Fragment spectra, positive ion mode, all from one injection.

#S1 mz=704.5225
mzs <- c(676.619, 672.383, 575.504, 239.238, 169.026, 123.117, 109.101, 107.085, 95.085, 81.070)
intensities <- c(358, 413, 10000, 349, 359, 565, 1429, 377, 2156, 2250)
Ion formula C38H75NO8P+; adduct and structure open. Class: Glycerophospholipids. RT 6.6 min.
Fragment ions: 575.504 C37H67O4+ (loss of CH8NO4P) | 123.117 C9H15+ | 109.101 C8H13+ | 95.085 C7H11+ | 81.070 C6H9+

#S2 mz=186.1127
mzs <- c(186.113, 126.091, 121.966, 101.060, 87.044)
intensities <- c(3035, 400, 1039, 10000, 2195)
Ion formula C9H16NO3+; adduct and structure open. RT 6.6 min.
Fragment ions: 186.113 precursor | 126.091 C7H12NO+ (loss of C2H4O2) | 101.060 C5H9O2+ (loss of C4H7NO) | 87.044 C4H7O2+ (loss of C5H9NO)

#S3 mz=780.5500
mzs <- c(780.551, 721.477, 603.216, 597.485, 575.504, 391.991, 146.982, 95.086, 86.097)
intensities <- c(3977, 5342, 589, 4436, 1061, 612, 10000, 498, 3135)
Ion C42H80NNaO8P+, likely [M+Na]+ of C42H80NO8P; structure open. Class: Glycerophospholipids. RT 6.8 min.
Fragment ions: 780.551 precursor | 721.477 C39H71NaO8P+ (loss of C3H9N) | 146.982 C2H5NaO4P+ | 95.086 C7H11+ | 86.097 C5H12N+

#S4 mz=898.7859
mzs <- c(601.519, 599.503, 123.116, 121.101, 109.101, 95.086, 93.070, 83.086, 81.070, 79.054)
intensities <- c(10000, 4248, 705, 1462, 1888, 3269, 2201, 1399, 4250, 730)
Lipid: TG 54:5 (C57H100O6, [M+NH4]+). RT 6.8 min.
Fragment ions: 601.519 C39H69O4+ | 599.503 C39H67O4+ | 123.116 C9H15+ | 121.101 C9H13+ | 109.101 C8H13+ | 95.086 C7H11+ | 93.070 C7H9+ | 83.086 C6H11+ | 81.070 C6H9+ | 79.054 C6H7+

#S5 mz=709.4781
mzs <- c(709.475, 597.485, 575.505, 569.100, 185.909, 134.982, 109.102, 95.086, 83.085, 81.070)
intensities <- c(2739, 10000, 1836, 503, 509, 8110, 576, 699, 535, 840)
Ion C38H71NaO8P+, likely [M+Na]+ of C38H71O8P; structure open. Class: Glycerophospholipids. RT 6.8 min.
Fragment ions: 709.475 precursor | 575.505 C37H67O4+ (loss of CH4NaO4P) | 134.982 CH5NaO4P+ | 109.102 C8H13+ | 95.086 C7H11+ | 83.085 C6H11+ | 81.070 C6H9+
Ranked candidates for C38H71O8P [M+Na]+: 0.30 CCCCCC=CCC=CCCCCCCCC(=O)OC(COC(=O)CCCCCCCCCCCCCCC)COP(=O)(O)OC | 0.05 CCCCCC=CCC=CCCCCCCCC(=O)OCC(COP(=O)(O)OC)OC(=O)CCCCCCCCCCCCCCC (in silico) | 0.04 CCCCCCC=CCC=CCCCCCCCC(=O)OC(COC(=O)CCCCCCCCCCCCCC)COP(=O)(O)OC | 0.03 CCCCCC=CCC=CCCCCCCCCCC(=O)OC(COC(=O)CCCCCCCCCCCCC)COP(=O)(O)OC | 0.58 none of these

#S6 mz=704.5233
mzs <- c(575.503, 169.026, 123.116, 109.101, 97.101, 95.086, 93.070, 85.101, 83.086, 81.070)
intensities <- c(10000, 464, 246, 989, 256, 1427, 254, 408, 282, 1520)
Ion formula C38H75NO8P+; adduct and structure open. Class: Glycerophospholipids. RT 6.9 min.
Fragment ions: 575.503 C37H67O4+ (loss of CH8NO4P) | 169.026 C4H10O5P+ | 109.101 C8H13+ | 95.086 C7H11+ | 85.101 C6H13+ | 81.070 C6H9+

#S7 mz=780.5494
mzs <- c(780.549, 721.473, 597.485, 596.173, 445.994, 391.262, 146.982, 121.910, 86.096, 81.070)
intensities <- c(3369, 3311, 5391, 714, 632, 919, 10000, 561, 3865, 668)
Ion C42H80NNaO8P+, likely [M+Na]+ of C42H80NO8P; structure open. RT 6.9 min.
Fragment ions: 780.549 precursor | 146.982 C2H5NaO4P+ | 86.096 C5H12N+ | 81.070 C6H9+

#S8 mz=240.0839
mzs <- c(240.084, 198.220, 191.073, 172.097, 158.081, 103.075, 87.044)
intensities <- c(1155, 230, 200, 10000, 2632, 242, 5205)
Ion C9H15NNaO5+, likely [M+Na]+ of C9H15NO5; structure open. Class: Carboxylic acids and derivatives. This ion alone may not settle the call. RT 6.9 min.
Fragment ions: 240.084 precursor | 172.097 C8H14NO3+ (loss of CHNaO2) | 158.081 C7H12NO3+ (loss of C2H3NaO2) | 87.044 C4H7O2+ (loss of C5H8NNaO3)

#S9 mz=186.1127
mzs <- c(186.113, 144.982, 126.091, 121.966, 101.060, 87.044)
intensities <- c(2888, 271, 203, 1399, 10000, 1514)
Ion formula C9H16NO3+; adduct and structure open. RT 6.9 min.
Fragment ions: 186.113 precursor | 101.060 C5H9O2+ (loss of C4H7NO) | 87.044 C4H7O2+ (loss of C5H9NO)

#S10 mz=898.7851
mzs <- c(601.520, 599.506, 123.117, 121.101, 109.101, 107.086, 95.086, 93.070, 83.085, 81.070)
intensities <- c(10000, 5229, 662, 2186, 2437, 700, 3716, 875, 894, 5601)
Level 3: TG 54:5 | C57H100O6 | [M+NH4]+. RT 6.9 min.
Fragment ions: 601.520 C39H69O4+ | 599.506 C39H67O4+ | 123.117 C9H15+ | 121.101 C9H13+ | 109.101 C8H13+ | 107.086 C8H11+ | 95.086 C7H11+ | 93.070 C7H9+ | 83.085 C6H11+ | 81.070 C6H9+

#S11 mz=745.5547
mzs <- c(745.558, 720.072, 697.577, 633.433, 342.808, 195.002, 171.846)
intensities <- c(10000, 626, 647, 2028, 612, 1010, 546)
Unknown. RT 6.9 min.

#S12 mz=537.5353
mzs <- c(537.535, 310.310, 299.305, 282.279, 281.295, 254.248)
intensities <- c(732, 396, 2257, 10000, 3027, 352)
Ion formula C34H69N2O2+; adduct and structure open. Class: Fatty Acyls. RT 6.9 min.
Fragment ions: 537.535 precursor | 299.305 C18H39N2O+ | 282.279 C18H36NO+ | 281.295 C18H37N2+

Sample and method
Sample origin: Zea mays, Bacillus subtilis
Instrument: Q-Exactive
Preparation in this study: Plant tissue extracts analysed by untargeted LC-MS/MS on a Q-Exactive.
Sample: time: time point T2; material: root
Study: Corn Time Laps II
Repository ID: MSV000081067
